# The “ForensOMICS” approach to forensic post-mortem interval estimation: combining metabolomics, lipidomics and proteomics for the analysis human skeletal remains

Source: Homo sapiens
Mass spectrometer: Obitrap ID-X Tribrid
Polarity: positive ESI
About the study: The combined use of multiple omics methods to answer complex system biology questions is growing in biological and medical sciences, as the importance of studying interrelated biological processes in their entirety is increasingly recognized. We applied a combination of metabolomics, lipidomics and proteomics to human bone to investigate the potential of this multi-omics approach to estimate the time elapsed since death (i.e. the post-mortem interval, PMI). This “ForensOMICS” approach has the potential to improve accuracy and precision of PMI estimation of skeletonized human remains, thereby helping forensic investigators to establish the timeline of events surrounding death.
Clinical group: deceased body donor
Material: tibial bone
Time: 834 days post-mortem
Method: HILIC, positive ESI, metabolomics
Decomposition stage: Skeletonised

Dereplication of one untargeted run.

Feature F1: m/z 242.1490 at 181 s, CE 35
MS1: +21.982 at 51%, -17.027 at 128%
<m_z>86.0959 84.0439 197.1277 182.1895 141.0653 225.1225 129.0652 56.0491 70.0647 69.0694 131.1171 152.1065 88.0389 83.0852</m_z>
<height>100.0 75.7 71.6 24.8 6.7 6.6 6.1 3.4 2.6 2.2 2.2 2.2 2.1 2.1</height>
<assignment>"C5H12N+" "C4H6NO+" "C10H17N2O2+ (CH3NO lost)" "" "C6H9N2O2+" "C11H17N2O3+ (NH3 lost)" "C5H9N2O2+" "" "" "" "" "" "" ""</assignment>
Annotation?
Ion formula C11H20N3O3+; adduct and structure open. Likely class: Carboxylic acids and derivatives.

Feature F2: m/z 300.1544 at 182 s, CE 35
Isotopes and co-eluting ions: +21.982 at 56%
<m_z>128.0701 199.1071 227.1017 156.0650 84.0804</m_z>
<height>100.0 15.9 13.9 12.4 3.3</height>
<assignment>"C6H10NO2+" "C9H15N2O3+" "C10H15N2O4+ (C3H7NO lost)" "C7H10NO3+" ""</assignment>
Which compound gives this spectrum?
Ion C13H22N3O5+, likely [M+H]+ of C13H21N3O5; structure open.

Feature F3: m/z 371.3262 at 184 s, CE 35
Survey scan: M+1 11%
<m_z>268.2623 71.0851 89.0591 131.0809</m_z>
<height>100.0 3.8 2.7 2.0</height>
<assignment>"C17H34NO+" "" "" ""</assignment>
Annotation?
Ion formula C21H43N2O3+; adduct and structure open.

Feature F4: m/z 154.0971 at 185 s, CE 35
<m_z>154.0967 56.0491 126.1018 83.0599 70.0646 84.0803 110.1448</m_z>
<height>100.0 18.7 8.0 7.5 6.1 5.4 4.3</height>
<assignment>"C7H12N3O+ precursor" "C3H6N+ (C4H6N2O lost)" "C6H12N3+ (CO lost)" "C4H7N2+ (C3H5NO lost)" "C4H8N+ (C3H4N2O lost)" "C5H10N+ (C2H2N2O lost)" ""</assignment>
Which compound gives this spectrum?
Ion formula C7H12N3O+; adduct and structure open.

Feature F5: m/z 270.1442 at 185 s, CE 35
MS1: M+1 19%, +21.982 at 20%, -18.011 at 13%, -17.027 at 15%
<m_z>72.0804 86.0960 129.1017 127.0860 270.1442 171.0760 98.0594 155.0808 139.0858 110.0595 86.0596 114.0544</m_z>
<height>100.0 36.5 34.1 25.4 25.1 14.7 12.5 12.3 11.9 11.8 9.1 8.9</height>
<assignment>"C4H10N+" "C5H12N+" "C6H13N2O+" "C6H11N2O+" "C12H20N3O4+ precursor" "C7H11N2O3+ (C5H9NO lost)" "C5H8NO+" "C7H11N2O2+" "C7H11N2O+" "C6H8NO+" "C4H8NO+" "C5H8NO2+"</assignment>
Which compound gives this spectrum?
Tentative composition C12H20N3O4+.

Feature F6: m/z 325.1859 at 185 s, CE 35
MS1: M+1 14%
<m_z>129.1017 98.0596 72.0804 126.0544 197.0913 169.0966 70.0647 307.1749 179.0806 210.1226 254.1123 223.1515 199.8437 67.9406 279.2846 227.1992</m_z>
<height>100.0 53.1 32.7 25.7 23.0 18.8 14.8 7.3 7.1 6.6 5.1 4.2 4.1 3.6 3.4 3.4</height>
<assignment>"C6H13N2O+" "C5H8NO+" "C4H10N+" "C6H8NO2+" "C9H13N2O3+" "C8H13N2O2+" "C4H8N+" "C15H23N4O3+ (H2O lost)" "C9H11N2O2+" "C10H16N3O2+" "C11H16N3O4+ (C4H9N lost)" "" "" "" "" ""</assignment>
What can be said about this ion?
Ion C15H25N4O4+, likely [M+H]+ of C15H24N4O4; structure open. Likely class: Carboxylic acids and derivatives.
Structure candidates for C15H24N4O4 [M+H]+, most likely first: CC(NC(=O)C1CCCN1C=O)C(=O)NCC(=O)N1CCCC1 (in silico) 0.16; something else 0.84

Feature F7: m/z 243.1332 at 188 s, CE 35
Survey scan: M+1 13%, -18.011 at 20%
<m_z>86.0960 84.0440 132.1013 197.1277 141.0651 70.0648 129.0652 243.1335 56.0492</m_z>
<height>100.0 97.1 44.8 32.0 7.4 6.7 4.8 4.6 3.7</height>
<assignment>"C5H12N+" "C4H6NO+" "C6H14NO2+" "C10H17N2O2+ (CH2O2 lost)" "C6H9N2O2+" "C4H8N+" "C5H9N2O2+" "C11H19N2O4+ precursor" ""</assignment>
Identity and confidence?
Ion formula C11H19N2O4+; adduct and structure open. Likely class: Carboxylic acids and derivatives.

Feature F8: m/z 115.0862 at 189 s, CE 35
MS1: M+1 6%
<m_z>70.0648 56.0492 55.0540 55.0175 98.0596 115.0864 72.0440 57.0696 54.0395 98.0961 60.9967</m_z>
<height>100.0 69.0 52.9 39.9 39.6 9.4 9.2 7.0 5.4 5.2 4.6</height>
<assignment>"C4H8N+ (CH3NO lost)" "C3H6N+ (C2H5NO lost)" "C4H7+ (CH4N2O lost)" "C3H3O+ (C2H8N2 lost)" "C5H8NO+ (NH3 lost)" "C5H11N2O+ precursor" "C3H6NO+ (C2H5N lost)" "C4H9+ (CH2N2O lost)" "" "" ""</assignment>
Identity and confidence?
Ion formula C5H11N2O+; adduct and structure open.

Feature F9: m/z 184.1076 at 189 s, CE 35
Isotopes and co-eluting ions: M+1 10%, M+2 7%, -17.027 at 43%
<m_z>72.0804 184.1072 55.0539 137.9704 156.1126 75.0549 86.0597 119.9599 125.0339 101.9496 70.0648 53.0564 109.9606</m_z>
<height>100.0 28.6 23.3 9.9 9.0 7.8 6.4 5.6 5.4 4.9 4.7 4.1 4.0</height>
<assignment>"C4H10N+" "C8H14N3O2+ precursor" "C4H7+" "" "C7H14N3O+ (CO lost)" "C2H7N2O+" "C4H8NO+ (C4H6N2O lost)" "" "C5H5N2O2+ (C3H9N lost)" "" "C4H8N+" "" ""</assignment>
Which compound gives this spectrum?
Ion formula C8H14N3O2+; adduct and structure open.

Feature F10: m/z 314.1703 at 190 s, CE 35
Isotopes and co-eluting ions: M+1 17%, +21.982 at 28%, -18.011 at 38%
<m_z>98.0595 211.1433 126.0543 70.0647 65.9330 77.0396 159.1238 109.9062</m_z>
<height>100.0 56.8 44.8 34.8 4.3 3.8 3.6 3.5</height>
<assignment>"C5H8NO+" "C11H19N2O2+" "C6H8NO2+" "C4H8N+" "" "" "" ""</assignment>
Which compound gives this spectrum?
Ion C14H24N3O5+, likely [M+H]+ of C14H23N3O5; structure open.
Structure candidates for C14H23N3O5 [M+H]+, most likely first: CC(C)CC(NC(=O)C1CCCN1C=O)C(=O)NCC(=O)O (in silico) 0.08; CCC(C)C(NC(=O)C1CCCN1C=O)C(=O)NCC(=O)O (in silico) 0.08; something else 0.84

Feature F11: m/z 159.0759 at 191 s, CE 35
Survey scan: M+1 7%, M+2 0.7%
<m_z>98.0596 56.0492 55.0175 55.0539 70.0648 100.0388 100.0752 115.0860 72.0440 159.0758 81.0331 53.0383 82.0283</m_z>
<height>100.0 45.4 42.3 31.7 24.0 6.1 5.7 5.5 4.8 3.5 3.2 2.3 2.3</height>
<assignment>"C5H8NO+ (CH3NO2 lost)" "C3H6N+" "C3H3O+" "C4H7+" "C4H8N+ (C2H3NO3 lost)" "C4H6NO2+ (C2H5NO lost)" "C5H10NO+ (CHNO2 lost)" "C5H11N2O+ (CO2 lost)" "C3H6NO+ (C3H5NO2 lost)" "C6H11N2O3+ precursor" "" "" ""</assignment>
Annotation?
Ion formula C6H11N2O3+; adduct and structure open.
Structure candidates for C6H10N2O3 [M+H]+, most likely first: (5-oxopyrrolidin-2-yl)methylcarbamic acid, O=C(O)NCC1CCC(=O)N1 0.08; 3-(2-oxo-1,3-oxazolidin-5-yl)propanamide, NC(=O)CCC1CNC(=O)O1 0.05; (6-oxopiperidin-3-yl)carbamic acid, O=C(O)NC1CCC(=O)NC1 0.03; something else 0.84

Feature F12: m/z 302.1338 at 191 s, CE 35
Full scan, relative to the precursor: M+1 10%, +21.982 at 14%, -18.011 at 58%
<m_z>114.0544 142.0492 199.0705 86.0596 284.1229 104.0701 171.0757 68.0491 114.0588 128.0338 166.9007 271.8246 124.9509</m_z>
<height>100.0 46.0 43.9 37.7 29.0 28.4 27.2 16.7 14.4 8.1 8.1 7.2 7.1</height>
<assignment>"C5H8NO2+" "C6H8NO3+" "C8H11N2O4+" "C4H8NO+" "C12H18N3O5+ (H2O lost)" "C4H10NO2+" "C7H11N2O3+" "C4H6N+" "" "C5H6NO3+" "" "" ""</assignment>
Annotation?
Ion C12H20N3O6+, likely [M+H]+ of C12H19N3O6; structure open. Likely class: Carboxylic acids and derivatives.

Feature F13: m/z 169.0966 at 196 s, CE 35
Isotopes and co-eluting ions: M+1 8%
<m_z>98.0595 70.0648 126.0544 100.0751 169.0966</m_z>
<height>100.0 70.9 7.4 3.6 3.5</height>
<assignment>"C5H8NO+ (C3H5NO lost)" "C4H8N+ (C4H5NO2 lost)" "C6H8NO2+ (C2H5N lost)" "" "C8H13N2O2+ precursor"</assignment>
Best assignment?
Ion formula C8H13N2O2+; adduct and structure open.

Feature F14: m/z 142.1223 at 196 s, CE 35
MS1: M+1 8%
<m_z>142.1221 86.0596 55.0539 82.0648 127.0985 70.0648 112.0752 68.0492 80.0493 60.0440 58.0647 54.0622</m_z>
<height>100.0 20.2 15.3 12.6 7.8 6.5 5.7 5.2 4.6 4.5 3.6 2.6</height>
<assignment>"C8H16NO+ precursor" "C4H8NO+ (C4H8 lost)" "C4H7+ (C4H9NO lost)" "C5H8N+ (C3H8O lost)" "" "C4H8N+ (C4H8O lost)" "C6H10NO+ (C2H6 lost)" "C4H6N+ (C4H10O lost)" "C5H6N+ (C3H10O lost)" "C2H6NO+ (C6H10 lost)" "C3H8N+ (C5H8O lost)" ""</assignment>
Annotation?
Ion formula C8H16NO+; adduct and structure open. May be an in-source fragment.

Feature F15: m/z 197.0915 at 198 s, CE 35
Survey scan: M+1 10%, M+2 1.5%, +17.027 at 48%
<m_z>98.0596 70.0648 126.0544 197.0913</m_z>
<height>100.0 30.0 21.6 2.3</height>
<assignment>"C5H8NO+ (C4H5NO2 lost)" "C4H8N+" "C6H8NO2+ (C3H5NO lost)" "C9H13N2O3+ precursor"</assignment>
Best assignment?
Ion formula C9H13N2O3+; adduct and structure open.
Structure candidates for C9H14N2O4 [M+H-H2O]+, most likely first: 2-[[2-(2-oxopyrrolidin-1-yl)acetyl]amino]propanoic acid, CC(NC(=O)CN1CCCC1=O)C(=O)O 0.23; something else 0.77

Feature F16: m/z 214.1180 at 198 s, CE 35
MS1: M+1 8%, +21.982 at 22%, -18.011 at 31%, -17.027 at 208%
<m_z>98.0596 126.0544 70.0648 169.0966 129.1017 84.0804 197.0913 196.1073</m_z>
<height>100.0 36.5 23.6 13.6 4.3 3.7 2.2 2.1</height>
<assignment>"C5H8NO+" "C6H8NO2+ (C3H8N2O lost)" "C4H8N+" "C8H13N2O2+ (CH3NO lost)" "C6H13N2O+ (C3H3NO2 lost)" "" "" ""</assignment>
Which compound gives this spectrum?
Ion C9H16N3O3+, likely [M+H]+ of C9H15N3O3; structure open. Likely class: Carboxylic acids and derivatives.
Structure candidates for C9H15N3O3 [M+H]+, most likely first: CC(NC(=O)C1CCCN1C=O)C(N)=O (in silico) 0.13; 2-[[2-(2-oxopyrrolidin-1-yl)acetyl]amino]propanamide, CC(NC(=O)CN1CCCC1=O)C(N)=O 0.08; something else 0.79

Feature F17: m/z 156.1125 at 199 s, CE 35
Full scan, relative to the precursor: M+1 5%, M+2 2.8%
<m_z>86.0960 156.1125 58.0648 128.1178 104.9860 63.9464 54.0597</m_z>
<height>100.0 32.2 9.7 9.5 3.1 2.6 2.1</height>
<assignment>"C5H12N+ (C2H2N2O lost)" "C7H14N3O+ precursor" "C3H8N+ (C4H6N2O lost)" "C6H14N3+ (CO lost)" "" "" ""</assignment>
Best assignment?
Ion C7H14N3O+, likely [M+H]+ of C7H13N3O; structure open.
Structure candidates for C7H13N3O [M+H]+, most likely first: 2-amino-4-butan-2-yl-1,4-dihydroimidazol-5-one, CCC(C)C1N=C(N)NC1=O 0.12; something else 0.88

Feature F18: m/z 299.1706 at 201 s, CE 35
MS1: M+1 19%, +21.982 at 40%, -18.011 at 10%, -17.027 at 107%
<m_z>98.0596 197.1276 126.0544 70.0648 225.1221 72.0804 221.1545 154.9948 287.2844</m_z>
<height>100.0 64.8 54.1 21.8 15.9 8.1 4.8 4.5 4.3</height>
<assignment>"C5H8NO+" "C10H17N2O2+" "C6H8NO2+" "C4H8N+" "C11H17N2O3+ (C2H6N2O lost)" "C4H10N+" "" "" ""</assignment>
What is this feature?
Ion C13H23N4O4+, likely [M+H]+ of C13H22N4O4; structure open. Likely class: Carboxylic acids and derivatives.
Structure candidates for C13H22N4O4 [M+H]+, most likely first: CC(C)C(NC(=O)C1CCCN1C=O)C(=O)NCC(N)=O (in silico) 0.16; something else 0.84
